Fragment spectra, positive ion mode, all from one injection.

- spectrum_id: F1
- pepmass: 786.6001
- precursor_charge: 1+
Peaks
59.049 : 5 = C3H7O+
60.081 : 8 = C3H10N+
71.073 : 5
86.096 : 37 = C5H12N+
89.060 : 6
98.984 : 4
104.107 : 3
125.000 : 25 = C2H6O4P+
184.073 : 100 = C5H15NO4P+
786.597 : 4 = C44H85NO8P+ precursor
Interpretation: Level 3: PC 36:2 | C44H84NO8P | [M+H]+. Sum composition; the individual chains are not resolved. It comes off at 9.3 min.

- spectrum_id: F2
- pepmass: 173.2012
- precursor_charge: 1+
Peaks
55.055 : 6 = C4H7+
66.902 : 2
72.081 : 16 = C4H10N+
86.096 : 21 = C5H12N+
100.112 : 100 = C6H14N+
115.009 : 2
128.143 : 54 = C8H18N+
173.202 : 4 = C10H25N2+ precursor
Interpretation: Ion C10H25N2+, likely [M+H]+ of C10H24N2; structure open. It comes off at 9.2 min.
Possible structures for C10H24N2 [M+H]+ (probability): 0.14 1-N,1-N,3-N-triethylbutane-1,3-diamine, CCNC(C)CCN(CC)CC; 0.86 none of these

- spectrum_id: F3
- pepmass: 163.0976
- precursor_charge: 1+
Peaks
54.034 : 48 = C3H4N+
81.045 : 56 = C4H5N2+
82.052 : 66
95.060 : 9 = C5H7N2+
97.076 : 5 = C5H9N2+
122.071 : 100 = C6H8N3+
123.079 : 29 = C6H9N3+•
136.087 : 13 = C7H10N3+
140.081 : 28
163.098 : 46 = C8H11N4+ precursor
Interpretation: Composition C8H11N4+; not identified further. It comes off at 9.3 min.

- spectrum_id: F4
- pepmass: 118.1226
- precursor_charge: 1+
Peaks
55.054 : 7 = C4H7+
58.065 : 10 = C3H8N+
59.073 : 3
72.081 : 22 = C4H10N+
73.065 : 3 = C4H9O+
73.084 : 5
74.096 : 6 = C4H12N+
86.096 : 4 = C5H12N+
100.112 : 63 = C6H14N+
101.115 : 12
118.123 : 100 = C6H16NO+ precursor
Interpretation: Ion C6H16NO+, likely [M+H]+ of C6H15NO; structure open. It comes off at 9.2 min.
Possible structures for C6H15NO [M+H]+ (probability): 0.38 N,N-Diethylethanolamine, CCN(CC)CCO; 0.07 3-(ethylamino)butan-2-ol, CCNC(C)C(C)O; 0.55 none of these

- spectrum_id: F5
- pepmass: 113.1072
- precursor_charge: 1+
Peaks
56.050 : 3
58.065 : 3
69.045 : 100 = C3H5N2+
70.065 : 42 = C4H8N+
71.060 : 2
72.081 : 4
79.054 : 3
81.057 : 4
91.069 : 3
96.081 : 75 = C6H10N+
113.107 : 33 = C6H13N2+ precursor
Interpretation: Ion C6H13N2+, likely [M+H]+ of C6H12N2; structure open. It comes off at 9.4 min.
Possible structures for C6H12N2 [M+H]+ (probability): 0.06 2,4,5-trimethyl-2,3-dihydro-1H-imidazole, CC1=C(C)NC(C)N1; 0.06 5,6-dimethyl-1,2,3,6-tetrahydropyrazine, CC1=NCCNC1C; 0.88 none of these

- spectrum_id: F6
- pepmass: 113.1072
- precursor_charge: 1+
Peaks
69.045 : 100 = C3H5N2+
70.065 : 35 = C4H8N+
79.054 : 3
81.057 : 4
95.060 : 2
96.081 : 65 = C6H10N+
113.107 : 29 = C6H13N2+ precursor
Interpretation: Ion C6H13N2+, likely [M+H]+ of C6H12N2; structure open. It comes off at 9.2 min.
Possible structures for C6H12N2 [M+H]+ (probability): 0.06 2,4,5-trimethyl-2,3-dihydro-1H-imidazole, CC1=C(C)NC(C)N1; 0.06 5,6-dimethyl-1,2,3,6-tetrahydropyrazine, CC1=NCCNC1C; 0.88 none of these

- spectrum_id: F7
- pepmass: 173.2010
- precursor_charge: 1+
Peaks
55.054 : 3
72.081 : 15 = C4H10N+
86.096 : 22 = C5H12N+
100.112 : 100 = C6H14N+
128.143 : 58 = C8H18N+
132.102 : 3
132.990 : 2
173.201 : 7 = C10H25N2+ precursor
Interpretation: Ion C10H25N2+, likely [M+H]+ of C10H24N2; structure open. It comes off at 9.3 min.
Possible structures for C10H24N2 [M+H]+ (probability): 0.14 1-N,1-N,3-N-triethylbutane-1,3-diamine, CCNC(C)CCN(CC)CC; 0.86 none of these

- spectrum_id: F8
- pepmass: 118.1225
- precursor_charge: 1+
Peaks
55.054 : 7 = C4H7+
58.065 : 8 = C3H8N+
59.073 : 4
70.065 : 1
72.081 : 26 = C4H10N+
73.065 : 4 = C4H9O+
73.084 : 3
74.096 : 6 = C4H12N+
86.096 : 5 = C5H12N+
100.112 : 52 = C6H14N+
101.115 : 9
118.122 : 100 = C6H16NO+ precursor
Interpretation: Ion C6H16NO+, likely [M+H]+ of C6H15NO; structure open. It comes off at 9.4 min.
Possible structures for C6H15NO [M+H]+ (probability): 0.38 N,N-Diethylethanolamine, CCN(CC)CCO; 0.07 3-(ethylamino)butan-2-ol, CCNC(C)C(C)O; 0.55 none of these

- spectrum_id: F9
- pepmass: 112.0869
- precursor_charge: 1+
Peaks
58.053 : 26
58.065 : 100 = C3H8N+
59.056 : 23
69.045 : 36 = C3H5N2+
71.060 : 53 = C3H7N2+
77.888 : 18
95.024 : 56
97.064 : 19
112.087 : 97 = C5H10N3+ precursor
Interpretation: Composition C5H10N3+; not identified further. It comes off at 9.2 min.

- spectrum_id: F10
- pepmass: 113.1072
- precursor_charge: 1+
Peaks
56.050 : 4 = C3H6N+
69.045 : 100 = C3H5N2+
70.065 : 41 = C4H8N+
72.081 : 2
79.054 : 3
81.045 : 2
81.057 : 6
95.060 : 3
96.081 : 74 = C6H10N+
113.107 : 32 = C6H13N2+ precursor
Interpretation: Ion C6H13N2+, likely [M+H]+ of C6H12N2; structure open. It comes off at 9.3 min.
Possible structures for C6H12N2 [M+H]+ (probability): 0.06 2,4,5-trimethyl-2,3-dihydro-1H-imidazole, CC1=C(C)NC(C)N1; 0.06 5,6-dimethyl-1,2,3,6-tetrahydropyrazine, CC1=NCCNC1C; 0.88 none of these

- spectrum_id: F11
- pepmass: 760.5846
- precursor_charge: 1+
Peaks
60.081 : 4
71.073 : 2
86.096 : 20 = C5H12N+
98.984 : 2
125.000 : 13 = C2H6O4P+
184.073 : 100 = C5H15NO4P+
760.582 : 6 = C42H83NO8P+ precursor
Interpretation: Fragments are those of a phosphatidylcholine. Mass fits PC 34:1, C42H82NO8P, as [M+H]+. It comes off at 9.2 min.

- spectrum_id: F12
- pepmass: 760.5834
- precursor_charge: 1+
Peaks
59.049 : 3
60.081 : 10 = C3H10N+
71.073 : 5
86.096 : 47 = C5H12N+
89.060 : 4
98.984 : 5 = H4O4P+
104.107 : 4 = C5H14NO+
125.000 : 32 = C2H6O4P+
184.073 : 100 = C5H15NO4P+
760.583 : 3 = C42H83NO8P+ precursor
Interpretation: Level 3: PC 34:1 | C42H82NO8P | [M+H]+. It comes off at 9.3 min.

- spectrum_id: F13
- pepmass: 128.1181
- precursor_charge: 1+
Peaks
55.054 : 5 = C4H7+
59.061 : 8 = C2H7N2+
69.070 : 6 = C5H9+
70.065 : 61 = C4H8N+
72.081 : 7 = C4H10N+
77.959 : 4
82.065 : 4 = C5H8N+
85.076 : 35 = C4H9N2+
86.060 : 8
91.062 : 10
100.112 : 5
106.885 : 4
111.092 : 100 = C6H11N2+
128.118 : 13 = C6H14N3+ precursor
Interpretation: Ion C6H14N3+, likely [M+H]+ of C6H13N3; structure open. It comes off at 9.2 min.
Possible structures for C6H13N3 [M+H]+ (probability): 0.23 2-(2-methyl-4,5-dihydroimidazol-1-yl)ethanamine, CC1=NCCN1CCN; 0.06 (2-methyl-1,4,5,6-tetrahydropyrimidin-6-yl)methanamine, CC1=NCCC(CN)N1; 0.04 2,6-dimethyl-1,4,5,6-tetrahydropyrimidin-4-amine, CC1=NC(N)CC(C)N1; 0.67 none of these

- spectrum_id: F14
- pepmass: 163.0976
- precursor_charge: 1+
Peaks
54.034 : 91 = C3H4N+
81.045 : 72 = C4H5N2+
82.052 : 60
91.069 : 12
95.060 : 11 = C5H7N2+
122.071 : 100 = C6H8N3+
123.079 : 33 = C6H9N3+•
136.087 : 12 = C7H10N3+
140.082 : 27
158.899 : 6
163.097 : 49 = C8H11N4+ precursor
Interpretation: Composition C8H11N4+; not identified further. It comes off at 9.3 min.

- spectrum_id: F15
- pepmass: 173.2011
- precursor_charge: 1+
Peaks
55.054 : 5 = C4H7+
72.081 : 15 = C4H10N+
86.096 : 22 = C5H12N+
100.112 : 100 = C6H14N+
128.143 : 65 = C8H18N+
132.102 : 3
173.201 : 6 = C10H25N2+ precursor
Interpretation: Ion C10H25N2+, likely [M+H]+ of C10H24N2; structure open. Class: Organonitrogen compounds. It comes off at 9.4 min.
Possible structures for C10H24N2 [M+H]+ (probability): 0.14 1-N,1-N,3-N-triethylbutane-1,3-diamine, CCNC(C)CCN(CC)CC; 0.86 none of these

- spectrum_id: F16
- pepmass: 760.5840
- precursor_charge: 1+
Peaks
59.049 : 5 = C3H7O+
60.081 : 11 = C3H10N+
71.073 : 6
86.096 : 53 = C5H12N+
89.060 : 6
98.984 : 5 = H4O4P+
104.107 : 2
125.000 : 39 = C2H6O4P+
184.073 : 100 = C5H15NO4P+
Interpretation: Level 3: PC 34:1 | C42H82NO8P | [M+H]+. It comes off at 9.4 min.

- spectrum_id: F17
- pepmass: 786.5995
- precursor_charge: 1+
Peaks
59.049 : 2
60.081 : 8 = C3H10N+
71.073 : 5
86.096 : 48 = C5H12N+
89.060 : 2
98.984 : 6 = H4O4P+
104.107 : 4
125.000 : 32 = C2H6O4P+
184.073 : 100 = C5H15NO4P+
786.597 : 2 = C44H85NO8P+ precursor
Interpretation: Level 3: PC 36:2 | C44H84NO8P | [M+H]+. It comes off at 9.3 min.

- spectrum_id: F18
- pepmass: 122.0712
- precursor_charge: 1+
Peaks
54.034 : 9 = C3H4N+
56.050 : 6 = C3H6N+
64.018 : 3 = C4H2N+
80.948 : 4
81.045 : 28 = C4H5N2+
82.052 : 5
88.885 : 2
95.060 : 8 = C5H7N2+
104.071 : 7
105.045 : 8 = C6H5N2+
105.070 : 7
122.071 : 100 = C6H8N3+ precursor
Interpretation: Composition C6H8N3+; not identified further. It comes off at 9.3 min.

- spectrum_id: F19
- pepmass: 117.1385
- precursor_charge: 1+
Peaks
55.054 : 14 = C4H7+
72.081 : 41 = C4H10N+
100.112 : 100 = C6H14N+
117.139 : 4 = C6H17N2+ precursor
Interpretation: Ion C6H17N2+, likely [M+H]+ of C6H16N2; structure open. Class: Organonitrogen compounds. It comes off at 9.3 min.

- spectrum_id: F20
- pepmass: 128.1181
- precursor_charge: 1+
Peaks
55.054 : 4 = C4H7+
58.065 : 3
59.061 : 10 = C2H7N2+
70.065 : 100 = C4H8N+
72.081 : 5 = C4H10N+
82.065 : 2
83.085 : 2
84.081 : 2
85.076 : 34 = C4H9N2+
86.060 : 5
111.092 : 100 = C6H11N2+
128.118 : 11 = C6H14N3+ precursor
Interpretation: Ion C6H14N3+, likely [M+H]+ of C6H13N3; structure open. It comes off at 9.4 min.
Possible structures for C6H13N3 [M+H]+ (probability): 0.23 2-(2-methyl-4,5-dihydroimidazol-1-yl)ethanamine, CC1=NCCN1CCN; 0.06 (2-methyl-1,4,5,6-tetrahydropyrimidin-6-yl)methanamine, CC1=NCCC(CN)N1; 0.04 2,6-dimethyl-1,4,5,6-tetrahydropyrimidin-4-amine, CC1=NC(N)CC(C)N1; 0.67 none of these

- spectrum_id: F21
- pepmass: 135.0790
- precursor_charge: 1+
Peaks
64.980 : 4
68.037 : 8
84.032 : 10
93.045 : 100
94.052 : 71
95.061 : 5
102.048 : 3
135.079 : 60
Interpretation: Unassigned. It comes off at 9.2 min.

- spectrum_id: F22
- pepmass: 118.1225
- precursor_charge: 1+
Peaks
55.054 : 6 = C4H7+
58.065 : 9 = C3H8N+
59.073 : 5
72.081 : 22 = C4H10N+
73.065 : 4 = C4H9O+
73.084 : 4
74.096 : 6 = C4H12N+
86.096 : 2 = C5H12N+
100.112 : 57 = C6H14N+
101.115 : 11
118.122 : 100 = C6H16NO+ precursor
Interpretation: Ion C6H16NO+, likely [M+H]+ of C6H15NO; structure open. It comes off at 9.3 min.
Possible structures for C6H15NO [M+H]+ (probability): 0.38 N,N-Diethylethanolamine, CCN(CC)CCO; 0.07 3-(ethylamino)butan-2-ol, CCNC(C)C(C)O; 0.55 none of these

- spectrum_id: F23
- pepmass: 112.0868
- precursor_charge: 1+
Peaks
54.034 : 5 = C3H4N+
56.050 : 2 = C3H6N+
58.065 : 15 = C3H8N+
59.061 : 4 = C2H7N2+
68.050 : 3 = C4H6N+
69.045 : 5 = C3H5N2+
70.065 : 13 = C4H8N+
71.060 : 25 = C3H7N2+
85.076 : 7 = C4H9N2+
95.024 : 7
95.060 : 11 = C5H7N2+
112.087 : 100 = C5H10N3+ precursor
Interpretation: Composition C5H10N3+; not identified further. It comes off at 9.4 min.

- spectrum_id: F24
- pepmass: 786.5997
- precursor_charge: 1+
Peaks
59.049 : 5 = C3H7O+
60.081 : 6 = C3H10N+
71.073 : 5
86.096 : 37 = C5H12N+
89.060 : 4
98.984 : 4
104.107 : 2
125.000 : 26 = C2H6O4P+
133.086 : 2
184.073 : 100 = C5H15NO4P+
786.602 : 3 = C44H85NO8P+ precursor
Interpretation: Lipid: PC 36:2 (C44H84NO8P, [M+H]+). It comes off at 9.4 min.

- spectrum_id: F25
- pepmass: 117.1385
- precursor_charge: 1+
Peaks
55.054 : 16 = C4H7+
72.081 : 43 = C4H10N+
100.112 : 100 = C6H14N+
Interpretation: Ion C6H17N2+, likely [M+H]+ of C6H16N2; structure open. Class: Organonitrogen compounds. It comes off at 9.4 min.

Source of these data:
Source: Mus musculus
MS platform: Q Exactive
Preparation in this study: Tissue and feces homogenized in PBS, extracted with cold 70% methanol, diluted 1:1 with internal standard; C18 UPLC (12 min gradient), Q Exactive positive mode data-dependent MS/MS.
Extract: 70% methanol
Material: blood serum
Genotype: Baat knockout
Study: BAAT knockout mouse metabolome
